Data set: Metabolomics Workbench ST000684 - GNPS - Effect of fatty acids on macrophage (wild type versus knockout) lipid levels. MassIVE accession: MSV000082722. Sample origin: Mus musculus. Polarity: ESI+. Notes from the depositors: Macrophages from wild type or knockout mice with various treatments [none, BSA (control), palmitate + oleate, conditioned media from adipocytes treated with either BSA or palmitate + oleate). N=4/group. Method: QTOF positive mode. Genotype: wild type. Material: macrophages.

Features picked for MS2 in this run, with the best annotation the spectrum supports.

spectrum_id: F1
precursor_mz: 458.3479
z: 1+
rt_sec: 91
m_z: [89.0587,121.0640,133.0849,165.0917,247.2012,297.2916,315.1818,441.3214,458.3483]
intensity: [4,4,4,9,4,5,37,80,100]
ann: [null,"C8H9O+",null,"C10H13O2+",null,null,"C16H27O6+ (loss of C9H21N)","C25H45O6+ (loss of NH3)","C25H48NO6+ (precursor)"]
-> C25H48NO6+; most likely C25H44O6 as [M+NH4]+. No structure assigned. Likely class: Benzene and substituted derivatives.
Possible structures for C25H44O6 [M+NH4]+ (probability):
- CCCCCCC(C)(C)c1ccc(OCCOCCOCCOCCOCCO)cc1, p=50%
- CCCCCCCCCc1ccc(OCCOCCOCCOCCOCCO)cc1, p=6%
- CCC(C)CCC(CC)c1ccc(OCCOCCOCCOCCOCCO)cc1, p=4%
- CCCCCC(C)(CC)c1ccc(OCCOCCOCCOCCOCCO)cc1, p=4%
- not listed, p=36%

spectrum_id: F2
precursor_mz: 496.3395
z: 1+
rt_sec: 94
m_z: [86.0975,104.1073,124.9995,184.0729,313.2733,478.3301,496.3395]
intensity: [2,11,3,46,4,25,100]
ann: [null,"C5H14NO+","C2H6O4P+","C5H15NO4P+","C19H37O3+ (loss of C5H14NO4P)","C24H49NO6P+ (loss of H2O)","C24H51NO7P+ (precursor)"]
-> [M+H]+ of LPC 16:0, C24H50NO7P (rule-based lipid annotation). Branching and the place of the chain on the backbone are not determined.

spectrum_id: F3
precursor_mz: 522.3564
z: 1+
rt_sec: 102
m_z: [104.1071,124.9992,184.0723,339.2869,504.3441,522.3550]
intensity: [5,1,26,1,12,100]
ann: ["C5H14NO+","C2H6O4P+","C5H15NO4P+","C21H39O3+ (loss of C5H14NO4P)","C26H51NO6P+ (loss of H2O)","C26H53NO7P+ (precursor)"]
-> lysophosphatidylcholine; LPC 18:1; C26H52NO7P; [M+H]+. Double-bond position and branching are not determined.

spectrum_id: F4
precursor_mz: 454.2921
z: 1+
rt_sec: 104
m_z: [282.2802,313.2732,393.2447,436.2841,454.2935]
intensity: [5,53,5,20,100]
ann: ["C18H36NO+ (loss of C3H9O6P)","C19H37O3+ (loss of C2H8NO4P)",null,"C21H43NO6P+ (loss of H2O)","C21H45NO7P+ (precursor)"]
-> Level 3: LPE 16:0 | C21H44NO7P | [M+H]+. Branching and the place of the chain on the backbone are not determined.

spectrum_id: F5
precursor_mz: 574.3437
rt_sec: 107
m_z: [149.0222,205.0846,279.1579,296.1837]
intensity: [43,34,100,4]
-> Unassigned.

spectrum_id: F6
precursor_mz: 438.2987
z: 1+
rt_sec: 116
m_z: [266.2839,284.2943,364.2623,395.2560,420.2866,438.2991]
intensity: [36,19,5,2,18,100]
ann: ["C18H36N+ (loss of C3H9O6P)","C18H38NO+ (loss of C3H7O5P)","C18H39NO4P+ (loss of C3H6O2)",null,"C21H43NO5P+ (loss of H2O)","C21H45NO6P+ (precursor)"]
-> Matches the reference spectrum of LPE O-16:1: C21H44NO6P, ion [M+H]+. (ether lysophosphatidylethanolamine)

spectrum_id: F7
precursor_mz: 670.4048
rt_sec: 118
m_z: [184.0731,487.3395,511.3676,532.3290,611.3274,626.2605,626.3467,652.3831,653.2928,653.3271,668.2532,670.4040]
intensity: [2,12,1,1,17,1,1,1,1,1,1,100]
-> Unassigned.

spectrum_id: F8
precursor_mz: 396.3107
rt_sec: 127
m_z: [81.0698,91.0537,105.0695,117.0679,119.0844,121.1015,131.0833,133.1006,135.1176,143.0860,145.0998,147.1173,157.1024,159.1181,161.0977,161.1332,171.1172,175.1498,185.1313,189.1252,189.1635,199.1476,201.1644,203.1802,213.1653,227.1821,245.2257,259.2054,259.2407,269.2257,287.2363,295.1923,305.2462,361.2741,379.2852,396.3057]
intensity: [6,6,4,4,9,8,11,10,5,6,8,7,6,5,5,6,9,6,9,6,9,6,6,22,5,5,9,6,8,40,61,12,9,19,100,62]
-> Unassigned.

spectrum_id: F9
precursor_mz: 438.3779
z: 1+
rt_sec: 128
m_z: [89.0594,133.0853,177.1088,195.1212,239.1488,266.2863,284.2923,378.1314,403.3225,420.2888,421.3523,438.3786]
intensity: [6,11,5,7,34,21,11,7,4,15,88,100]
ann: [null,null,null,"C8H19O5+","C10H23O6+ (loss of C13H29N)",null,null,null,null,null,"C23H49O6+ (loss of NH3)","C23H52NO6+ (precursor)"]
-> C23H52NO6+; most likely C23H48O6 as [M+NH4]+. No structure assigned.
Possible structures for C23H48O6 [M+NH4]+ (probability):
- 2-[2-[2-[2-(2-tridecoxyethoxy)ethoxy]ethoxy]ethoxy]ethanol, CCCCCCCCCCCCCOCCOCCOCCOCCOCCO, p=30%
- not listed, p=70%

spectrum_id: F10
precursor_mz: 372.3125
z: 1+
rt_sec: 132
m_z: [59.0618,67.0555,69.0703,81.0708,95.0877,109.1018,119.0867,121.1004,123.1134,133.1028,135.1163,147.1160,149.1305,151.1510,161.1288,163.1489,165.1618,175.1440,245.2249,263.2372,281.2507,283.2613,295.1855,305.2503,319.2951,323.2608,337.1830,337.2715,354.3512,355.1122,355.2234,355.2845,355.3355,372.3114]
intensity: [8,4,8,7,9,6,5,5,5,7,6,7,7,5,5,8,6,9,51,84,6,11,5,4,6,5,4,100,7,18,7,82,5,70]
ann: [null,null,"C5H9+","C6H9+",null,"C8H13+",null,"C9H13+",null,null,"C10H15+","C11H15+",null,null,null,"C12H19+",null,null,"C18H29+ (loss of C3H13NO4)","C18H31O+ (loss of C3H11NO3)",null,"C18H35O2+ (loss of C3H7NO2)",null,null,null,null,null,"C21H37O3+ (loss of H2O + NH3)",null,null,null,"C21H39O4+ (loss of NH3)",null,"C21H42NO4+ (precursor)"]
-> [M+NH4]+ of MG 18:2, C21H38O4.

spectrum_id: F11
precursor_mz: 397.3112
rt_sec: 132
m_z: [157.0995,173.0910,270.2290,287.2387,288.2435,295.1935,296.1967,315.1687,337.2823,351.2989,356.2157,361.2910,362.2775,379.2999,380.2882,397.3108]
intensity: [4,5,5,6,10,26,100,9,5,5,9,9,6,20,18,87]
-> No annotation.

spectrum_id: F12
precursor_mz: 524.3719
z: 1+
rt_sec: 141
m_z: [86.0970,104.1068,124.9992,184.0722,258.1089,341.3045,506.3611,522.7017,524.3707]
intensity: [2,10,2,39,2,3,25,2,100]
ann: ["C5H12N+","C5H14NO+","C2H6O4P+","C5H15NO4P+","C8H21NO6P+","C21H41O3+ (loss of C5H14NO4P)","C26H53NO6P+ (loss of H2O)",null,"C26H55NO7P+ (precursor)"]
-> Level 3: LPC 18:0 | C26H54NO7P | [M+H]+. Branching and the place of the chain on the backbone are not determined.

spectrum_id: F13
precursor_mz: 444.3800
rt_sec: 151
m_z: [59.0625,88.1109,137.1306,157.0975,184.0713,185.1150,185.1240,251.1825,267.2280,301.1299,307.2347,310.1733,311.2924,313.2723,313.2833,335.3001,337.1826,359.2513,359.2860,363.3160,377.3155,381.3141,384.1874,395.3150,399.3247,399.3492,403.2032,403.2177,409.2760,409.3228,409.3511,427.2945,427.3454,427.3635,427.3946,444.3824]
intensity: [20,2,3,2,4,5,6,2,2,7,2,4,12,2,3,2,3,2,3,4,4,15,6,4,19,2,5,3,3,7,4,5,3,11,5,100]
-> No annotation.

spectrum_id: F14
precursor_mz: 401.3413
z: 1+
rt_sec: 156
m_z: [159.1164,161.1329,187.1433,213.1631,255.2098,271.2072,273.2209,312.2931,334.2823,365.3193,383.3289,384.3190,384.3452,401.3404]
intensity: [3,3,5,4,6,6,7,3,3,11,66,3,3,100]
ann: ["C12H15+","C12H17+",null,"C16H21+ (loss of C11H24O2)","C19H27+ (loss of C8H18O2)",null,"C19H29O+ (loss of C8H16O)",null,null,"C27H41+ (loss of 2 H2O)","C27H43O+ (loss of H2O)",null,null,"C27H45O2+ (precursor)"]
-> The ion is C27H45O2+. Likely class: Steroids and steroid derivatives.

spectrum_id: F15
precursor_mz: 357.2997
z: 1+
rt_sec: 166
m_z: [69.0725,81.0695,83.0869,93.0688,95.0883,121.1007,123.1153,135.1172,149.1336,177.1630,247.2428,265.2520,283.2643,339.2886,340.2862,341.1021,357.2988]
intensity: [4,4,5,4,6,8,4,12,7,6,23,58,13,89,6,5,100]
ann: [null,"C6H9+",null,"C7H9+",null,"C9H13+",null,"C10H15+",null,"C13H21+ (loss of C8H20O4)","C18H31+ (loss of C3H10O4)","C18H33O+ (loss of C3H8O3)","C18H35O2+ (loss of C3H6O2)","C21H39O3+ (loss of H2O)",null,null,"C21H41O4+ (precursor)"]
-> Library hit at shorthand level: MG 18:1 | C21H40O4 | [M+H]+.

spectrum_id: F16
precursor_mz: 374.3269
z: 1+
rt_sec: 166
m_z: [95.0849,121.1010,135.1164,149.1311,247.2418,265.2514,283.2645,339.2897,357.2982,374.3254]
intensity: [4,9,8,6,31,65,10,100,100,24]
ann: ["C7H11+","C9H13+","C10H15+",null,"C18H31+ (loss of C3H13NO4)","C18H33O+ (loss of C3H11NO3)","C18H35O2+ (loss of C3H9NO2)","C21H39O3+ (loss of H2O + NH3)","C21H41O4+ (loss of NH3)","C21H44NO4+ (precursor)"]
-> [M+NH4]+ of MG 18:1, C21H40O4.

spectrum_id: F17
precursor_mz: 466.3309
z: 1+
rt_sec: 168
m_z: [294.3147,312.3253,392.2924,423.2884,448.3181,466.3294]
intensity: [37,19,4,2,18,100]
ann: ["C20H40N+ (loss of C3H9O6P)","C20H42NO+ (loss of C3H7O5P)","C20H43NO4P+ (loss of C3H6O2)","C21H44O6P+ (loss of C2H5N)","C23H47NO5P+ (loss of H2O)","C23H49NO6P+ (precursor)"]
-> C23H49NO6P+; most likely C23H48NO6P as [M+H]+. No structure assigned. Likely class: Glycerophospholipids.

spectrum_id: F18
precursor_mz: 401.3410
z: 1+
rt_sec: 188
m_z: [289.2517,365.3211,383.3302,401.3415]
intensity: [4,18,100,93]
ann: ["C20H33O+ (loss of C7H12O)","C27H41+ (loss of 2 H2O)","C27H43O+ (loss of H2O)","C27H45O2+ (precursor)"]
-> The ion is C27H45O2+. Likely class: Steroids and steroid derivatives.
